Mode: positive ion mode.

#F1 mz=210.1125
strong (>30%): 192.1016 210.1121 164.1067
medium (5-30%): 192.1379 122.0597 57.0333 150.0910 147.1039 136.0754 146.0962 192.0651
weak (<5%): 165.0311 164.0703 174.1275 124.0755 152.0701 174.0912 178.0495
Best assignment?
Ion C11H16NO3+, likely [M+H]+ of C11H15NO3; structure open. RT 119 s.
Annotated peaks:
57.0333 C3H5O+
122.0597 C7H8NO+
136.0754 C8H10NO+
146.0962 C10H12N+
150.0910 C9H12NO+
164.0703 C9H10NO2+
164.1067 C10H14NO+
192.1016 C11H14NO2+
210.1121 precursor

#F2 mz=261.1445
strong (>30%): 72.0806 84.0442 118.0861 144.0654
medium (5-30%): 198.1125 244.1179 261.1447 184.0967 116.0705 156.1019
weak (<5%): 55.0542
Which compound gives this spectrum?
Ion C11H21N2O5+, likely [M+H]+ of C11H20N2O5; structure open. Class: Carboxylic acids and derivatives. RT 121 s.
Structure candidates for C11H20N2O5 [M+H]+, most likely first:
COC(=O)C(N)CCC(=O)NC(C(=O)O)C(C)C (in silico) (0.12)
none of these (0.88)
Annotated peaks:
72.0806 C4H10N+
84.0442 C4H6NO+
116.0705 C5H10NO2+
118.0861 C5H12NO2+
144.0654 C6H10NO3+
156.1019 C8H14NO2+
184.0967 C9H14NO3+
198.1125 C10H16NO3+
244.1179 C11H18NO5+
261.1447 precursor

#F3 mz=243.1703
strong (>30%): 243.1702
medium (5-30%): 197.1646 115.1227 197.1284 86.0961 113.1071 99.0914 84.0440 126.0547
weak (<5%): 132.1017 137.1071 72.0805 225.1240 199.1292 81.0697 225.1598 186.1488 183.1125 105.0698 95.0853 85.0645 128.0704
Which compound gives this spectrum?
Ion C12H23N2O3+, likely [M+H]+ of C12H22N2O3; structure open. RT 121 s.
Annotated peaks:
72.0805 C4H10N+
81.0697 C6H9+
84.0440 C4H6NO+
85.0645 C5H9O+
86.0961 C5H12N+
95.0853 C7H11+
99.0914 C5H11N2+
105.0698 C8H9+
113.1071 C6H13N2+
115.1227 C6H15N2+
126.0547 C6H8NO2+
128.0704 C6H10NO2+
132.1017 C6H14NO2+
137.1071 C8H13N2+
183.1125 C9H15N2O2+
186.1488 C10H20NO2+
197.1284 C10H17N2O2+
197.1646 C11H21N2O+
225.1598 C12H21N2O2+
243.1702 precursor

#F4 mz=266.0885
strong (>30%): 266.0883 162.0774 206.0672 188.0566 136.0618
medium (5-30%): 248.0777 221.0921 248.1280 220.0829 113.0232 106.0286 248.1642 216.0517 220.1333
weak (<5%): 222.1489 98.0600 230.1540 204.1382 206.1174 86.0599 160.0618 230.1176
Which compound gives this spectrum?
Ion C10H12N5O4+, likely [M+H]+ of C10H11N5O4; structure open. Class: Carboxylic acids and derivatives. RT 123 s.
Annotated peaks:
86.0599 C4H8NO+
98.0600 C5H8NO+
106.0286 C6H4NO+
113.0232 C5H5O3+
136.0618 C5H6N5+
162.0774 C7H8N5+
188.0566 C8H6N5O+
206.0672 C8H8N5O2+
216.0517 C9H6N5O2+
220.0829 C9H10N5O2+
248.0777 C10H10N5O3+
266.0883 precursor

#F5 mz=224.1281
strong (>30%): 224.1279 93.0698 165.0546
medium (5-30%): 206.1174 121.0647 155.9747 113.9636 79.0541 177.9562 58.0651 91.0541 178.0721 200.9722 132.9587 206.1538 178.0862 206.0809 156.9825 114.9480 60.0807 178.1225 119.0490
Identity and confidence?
The ion is C12H18NO3+. RT 124 s.
Annotated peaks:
58.0651 C3H8N+
60.0807 C3H10N+
79.0541 C6H7+
91.0541 C7H7+
93.0698 C7H9+
119.0490 C8H7O+
121.0647 C8H9O+
165.0546 C9H9O3+
178.0862 C10H12NO2+
178.1225 C11H16NO+
206.1174 C12H16NO2+
224.1279 precursor

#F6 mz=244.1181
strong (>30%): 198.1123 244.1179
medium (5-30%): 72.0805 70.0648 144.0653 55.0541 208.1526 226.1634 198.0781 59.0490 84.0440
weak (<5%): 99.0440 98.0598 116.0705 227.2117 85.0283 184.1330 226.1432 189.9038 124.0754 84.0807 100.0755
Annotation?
The ion is C11H18NO5+. Co-elutes with F2, which gives this ion as a fragment: possibly formed in the source. RT 124 s.
Annotated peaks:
55.0541 C4H7+
59.0490 C3H7O+
70.0648 C4H8N+
72.0805 C4H10N+
84.0440 C4H6NO+
98.0598 C5H8NO+
99.0440 C5H7O2+
144.0653 C6H10NO3+
198.1123 C10H16NO3+
244.1179 precursor

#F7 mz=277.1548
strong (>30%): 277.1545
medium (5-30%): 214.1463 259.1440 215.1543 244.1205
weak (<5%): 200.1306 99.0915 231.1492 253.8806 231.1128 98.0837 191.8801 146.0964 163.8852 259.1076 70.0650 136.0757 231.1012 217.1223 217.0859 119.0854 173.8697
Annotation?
The ion is C15H21N2O3+. RT 127 s.
Annotated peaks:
70.0650 C4H8N+
99.0915 C5H11N2+
119.0854 C9H11+
136.0757 C8H10NO+
146.0964 C10H12N+
200.1306 C13H16N2+•
214.1463 C14H18N2+•
215.1543 C14H19N2+
217.0859 C13H13O3+
217.1223 C14H17O2+
231.1012 C14H15O3+
231.1128 C13H15N2O2+
231.1492 C14H19N2O+
244.1205 C14H16N2O2+•
259.1440 C15H19N2O2+
277.1545 precursor

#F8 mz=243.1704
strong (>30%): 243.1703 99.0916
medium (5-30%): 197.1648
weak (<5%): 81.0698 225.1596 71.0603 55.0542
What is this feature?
The ion is C12H23N2O3+. RT 128 s.
Annotated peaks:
81.0698 C6H9+
99.0916 C5H11N2+
197.1648 C11H21N2O+
225.1596 C12H21N2O2+
243.1703 precursor

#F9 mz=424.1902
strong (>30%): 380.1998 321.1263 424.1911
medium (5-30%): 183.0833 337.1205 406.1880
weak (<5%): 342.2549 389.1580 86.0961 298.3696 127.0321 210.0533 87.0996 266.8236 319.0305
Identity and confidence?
The ion is C20H30N3O5S+. RT 130 s.
Annotated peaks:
86.0961 C5H12N+
183.0833 C10H15OS+
321.1263 C16H21N2O3S+
337.1205 C16H21N2O4S+
380.1998 C19H30N3O3S+
424.1911 precursor

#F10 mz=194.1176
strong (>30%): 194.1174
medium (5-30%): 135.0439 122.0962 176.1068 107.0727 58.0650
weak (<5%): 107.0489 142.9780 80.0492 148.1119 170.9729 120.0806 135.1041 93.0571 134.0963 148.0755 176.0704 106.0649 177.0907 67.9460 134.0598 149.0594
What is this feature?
The ion is C11H16NO2+. RT 131 s.
Annotated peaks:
58.0650 C3H8N+
80.0492 C5H6N+
106.0649 C7H8N+
107.0489 C7H7O+
107.0727 C7H9N+•
120.0806 C8H10N+
122.0962 C8H12N+
134.0598 C8H8NO+
134.0963 C9H12N+
135.0439 C8H7O2+
148.0755 C9H10NO+
148.1119 C10H14N+
149.0594 C9H9O2+
176.1068 C11H14NO+
177.0907 C11H13O2+
194.1174 precursor

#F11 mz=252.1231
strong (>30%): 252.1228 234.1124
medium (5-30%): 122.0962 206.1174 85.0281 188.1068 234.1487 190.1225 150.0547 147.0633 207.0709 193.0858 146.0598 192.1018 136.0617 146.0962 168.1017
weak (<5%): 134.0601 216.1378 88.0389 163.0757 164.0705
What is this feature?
Ion C13H18NO4+, likely [M+H]+ of C13H17NO4; structure open. RT 131 s.
Annotated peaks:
85.0281 C4H5O2+
88.0389 C3H6NO2+
122.0962 C8H12N+
134.0601 C8H8NO+
146.0598 C9H8NO+
146.0962 C10H12N+
150.0547 C8H8NO2+
163.0757 C10H11O2+
164.0705 C9H10NO2+
168.1017 C9H14NO2+
188.1068 C12H14NO+
190.1225 C12H16NO+
192.1018 C11H14NO2+
193.0858 C11H13O3+
206.1174 C12H16NO2+
234.1124 C13H16NO3+
252.1228 precursor

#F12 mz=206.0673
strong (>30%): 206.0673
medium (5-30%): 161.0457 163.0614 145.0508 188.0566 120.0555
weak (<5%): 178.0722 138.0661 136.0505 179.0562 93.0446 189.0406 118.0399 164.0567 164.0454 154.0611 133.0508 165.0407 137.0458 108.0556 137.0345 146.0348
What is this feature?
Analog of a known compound (CCC(=O)c1cnc2[nH]c(N)nc(=O)c2n1); mass difference -14.0157, -CH2. Formula C8H7N5O2, [M+H]+. The link is tentative. RT 132 s.
Annotated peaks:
93.0446 C5H5N2+
118.0399 C6H4N3+
120.0555 C6H6N3+
133.0508 C6H5N4+
136.0505 C6H6N3O+
138.0661 C6H8N3O+
145.0508 C7H5N4+
146.0348 C7H4N3O+
161.0457 C7H5N4O+
163.0614 C7H7N4O+
164.0567 C6H6N5O+
165.0407 C6H5N4O2+
178.0722 C7H8N5O+
179.0562 C7H7N4O2+
188.0566 C8H6N5O+
189.0406 C8H5N4O2+
206.0673 precursor

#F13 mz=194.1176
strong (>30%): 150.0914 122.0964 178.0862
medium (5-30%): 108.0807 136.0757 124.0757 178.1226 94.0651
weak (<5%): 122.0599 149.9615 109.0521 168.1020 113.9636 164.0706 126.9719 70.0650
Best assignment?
The ion is C11H16NO2+. RT 133 s.
Annotated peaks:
94.0651 C6H8N+
108.0807 C7H10N+
122.0599 C7H8NO+
122.0964 C8H12N+
124.0757 C7H10NO+
136.0757 C8H10NO+
150.0914 C9H12NO+
168.1020 C9H14NO2+
178.0862 C10H12NO2+

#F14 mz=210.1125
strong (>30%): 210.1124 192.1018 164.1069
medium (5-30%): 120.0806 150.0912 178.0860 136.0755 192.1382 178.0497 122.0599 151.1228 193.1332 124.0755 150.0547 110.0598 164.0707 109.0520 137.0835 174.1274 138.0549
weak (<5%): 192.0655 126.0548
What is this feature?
The ion is C11H16NO3+. RT 134 s.
Annotated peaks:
110.0598 C6H8NO+
120.0806 C8H10N+
122.0599 C7H8NO+
124.0755 C7H10NO+
126.0548 C6H8NO2+
136.0755 C8H10NO+
138.0549 C7H8NO2+
150.0547 C8H8NO2+
150.0912 C9H12NO+
164.0707 C9H10NO2+
164.1069 C10H14NO+
178.0860 C10H12NO2+
192.1018 C11H14NO2+
210.1124 precursor

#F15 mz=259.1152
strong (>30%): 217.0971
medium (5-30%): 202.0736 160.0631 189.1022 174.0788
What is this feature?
Not annotated. RT 135 s.

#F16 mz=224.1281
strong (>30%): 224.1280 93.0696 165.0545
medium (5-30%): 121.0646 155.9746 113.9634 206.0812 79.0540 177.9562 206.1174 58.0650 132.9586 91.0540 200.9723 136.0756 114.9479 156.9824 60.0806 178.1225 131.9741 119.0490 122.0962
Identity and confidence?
The ion is C12H18NO3+. RT 138 s.
Annotated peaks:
58.0650 C3H8N+
60.0806 C3H10N+
79.0540 C6H7+
91.0540 C7H7+
93.0696 C7H9+
119.0490 C8H7O+
121.0646 C8H9O+
122.0962 C8H12N+
136.0756 C8H10NO+
165.0545 C9H9O3+
178.1225 C11H16NO+
206.1174 C12H16NO2+
224.1280 precursor

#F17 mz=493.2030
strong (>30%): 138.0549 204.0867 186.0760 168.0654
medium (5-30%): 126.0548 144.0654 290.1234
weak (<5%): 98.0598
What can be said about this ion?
Ion C20H33N2O12+, likely [M+H]+ of C20H32N2O12; structure open. Class: Organooxygen compounds. RT 141 s.
Annotated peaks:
126.0548 C6H8NO2+
138.0549 C7H8NO2+
144.0654 C6H10NO3+
168.0654 C8H10NO3+
186.0760 C8H12NO4+
204.0867 C8H14NO5+
290.1234 C12H20NO7+

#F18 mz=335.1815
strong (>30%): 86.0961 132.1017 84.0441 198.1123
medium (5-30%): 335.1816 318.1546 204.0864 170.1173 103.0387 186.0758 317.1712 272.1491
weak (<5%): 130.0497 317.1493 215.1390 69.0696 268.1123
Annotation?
The ion is C14H27N2O7+. Class: Carboxylic acids and derivatives. RT 142 s.
Annotated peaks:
84.0441 C4H6NO+
86.0961 C5H12N+
103.0387 C4H7O3+
130.0497 C5H8NO3+
132.1017 C6H14NO2+
170.1173 C9H16NO2+
186.0758 C8H12NO4+
198.1123 C10H16NO3+
204.0864 C8H14NO5+
272.1491 C13H22NO5+
318.1546 C14H24NO7+
335.1816 precursor

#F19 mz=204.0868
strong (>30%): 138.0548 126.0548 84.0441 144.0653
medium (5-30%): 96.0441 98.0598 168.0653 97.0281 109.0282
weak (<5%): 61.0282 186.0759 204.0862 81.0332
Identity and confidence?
The ion is C8H14NO5+. Class: Organooxygen compounds. RT 142 s.
Annotated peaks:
61.0282 C2H5O2+
84.0441 C4H6NO+
96.0441 C5H6NO+
97.0281 C5H5O2+
98.0598 C5H8NO+
109.0282 C6H5O2+
126.0548 C6H8NO2+
138.0548 C7H8NO2+
144.0653 C6H10NO3+
168.0653 C8H10NO3+
186.0759 C8H12NO4+
204.0862 precursor

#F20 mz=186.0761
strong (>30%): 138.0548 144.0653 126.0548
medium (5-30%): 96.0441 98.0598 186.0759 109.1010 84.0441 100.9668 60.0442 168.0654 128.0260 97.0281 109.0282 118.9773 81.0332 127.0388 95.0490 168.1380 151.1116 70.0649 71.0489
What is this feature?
The ion is C8H12NO4+. RT 143 s.
Annotated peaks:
60.0442 C2H6NO+
70.0649 C4H8N+
71.0489 C4H7O+
81.0332 C5H5O+
84.0441 C4H6NO+
95.0490 C6H7O+
96.0441 C5H6NO+
97.0281 C5H5O2+
98.0598 C5H8NO+
109.0282 C6H5O2+
126.0548 C6H8NO2+
127.0388 C6H7O3+
138.0548 C7H8NO2+
144.0653 C6H10NO3+
168.0654 C8H10NO3+
186.0759 precursor

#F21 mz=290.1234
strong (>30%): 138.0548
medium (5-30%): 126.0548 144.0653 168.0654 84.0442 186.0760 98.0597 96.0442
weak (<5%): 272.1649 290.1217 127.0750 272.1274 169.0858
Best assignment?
The ion is C12H20NO7+. Class: Organooxygen compounds. RT 143 s.
Annotated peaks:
84.0442 C4H6NO+
96.0442 C5H6NO+
98.0597 C5H8NO+
126.0548 C6H8NO2+
138.0548 C7H8NO2+
144.0653 C6H10NO3+
168.0654 C8H10NO3+
186.0760 C8H12NO4+
290.1217 precursor

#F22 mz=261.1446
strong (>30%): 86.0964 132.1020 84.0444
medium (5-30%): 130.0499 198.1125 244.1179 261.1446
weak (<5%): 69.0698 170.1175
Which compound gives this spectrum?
Neutral formula C11H20N2O5 ([M+H]+); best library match gamma-Glutamylleucine, SMILES CC(C)CC(N=C(O)CCC(N)C(=O)O)C(=O)O. Stereochemistry is not determined. Belongs to Carboxylic acids and derivatives. RT 144 s.
Annotated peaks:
84.0444 C4H6NO+
86.0964 C5H12N+
130.0499 C5H8NO3+
132.1020 C6H14NO2+
170.1175 C9H16NO2+
198.1125 C10H16NO3+
244.1179 C11H18NO5+
261.1446 precursor

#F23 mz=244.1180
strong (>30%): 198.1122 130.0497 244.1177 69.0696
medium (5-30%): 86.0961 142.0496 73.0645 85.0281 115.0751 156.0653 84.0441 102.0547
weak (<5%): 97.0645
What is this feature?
Ion C11H18NO5+, likely [M+H]+ of C11H17NO5; structure open. Class: Carboxylic acids and derivatives. RT 144 s.
Annotated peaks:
69.0696 C5H9+
73.0645 C4H9O+
84.0441 C4H6NO+
85.0281 C4H5O2+
86.0961 C5H12N+
102.0547 C4H8NO2+
115.0751 C6H11O2+
130.0497 C5H8NO3+
142.0496 C6H8NO3+
156.0653 C7H10NO3+
198.1122 C10H16NO3+
244.1177 precursor

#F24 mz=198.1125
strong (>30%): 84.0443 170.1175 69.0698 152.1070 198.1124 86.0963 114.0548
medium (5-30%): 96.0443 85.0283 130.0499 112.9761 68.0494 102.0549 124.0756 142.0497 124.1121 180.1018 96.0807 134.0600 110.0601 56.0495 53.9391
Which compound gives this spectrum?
The ion is C10H16NO3+. Class: Carboxylic acids and derivatives. Possibly an in-source product of F18. RT 145 s.
Annotated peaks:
56.0495 C3H6N+
68.0494 C4H6N+
69.0698 C5H9+
84.0443 C4H6NO+
85.0283 C4H5O2+
86.0963 C5H12N+
96.0443 C5H6NO+
96.0807 C6H10N+
102.0549 C4H8NO2+
110.0601 C6H8NO+
114.0548 C5H8NO2+
124.0756 C7H10NO+
124.1121 C8H14N+
130.0499 C5H8NO3+
134.0600 C8H8NO+
142.0497 C6H8NO3+
152.1070 C9H14NO+
170.1175 C9H16NO2+
180.1018 C10H14NO2+
198.1124 precursor

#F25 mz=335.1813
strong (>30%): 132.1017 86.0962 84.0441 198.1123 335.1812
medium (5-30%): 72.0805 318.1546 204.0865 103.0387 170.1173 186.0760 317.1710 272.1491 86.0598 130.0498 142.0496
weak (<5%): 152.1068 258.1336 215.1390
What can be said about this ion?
The ion is C14H27N2O7+. Class: Carboxylic acids and derivatives. RT 149 s.
Annotated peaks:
72.0805 C4H10N+
84.0441 C4H6NO+
86.0598 C4H8NO+
86.0962 C5H12N+
103.0387 C4H7O3+
130.0498 C5H8NO3+
132.1017 C6H14NO2+
142.0496 C6H8NO3+
152.1068 C9H14NO+
170.1173 C9H16NO2+
186.0760 C8H12NO4+
198.1123 C10H16NO3+
204.0865 C8H14NO5+
258.1336 C12H20NO5+
272.1491 C13H22NO5+
317.1710 C14H25N2O6+
318.1546 C14H24NO7+
335.1812 precursor

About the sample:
Instrument: Orbitrap Fusion Lumos
Method: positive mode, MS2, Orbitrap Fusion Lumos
Material: algal extract
Project: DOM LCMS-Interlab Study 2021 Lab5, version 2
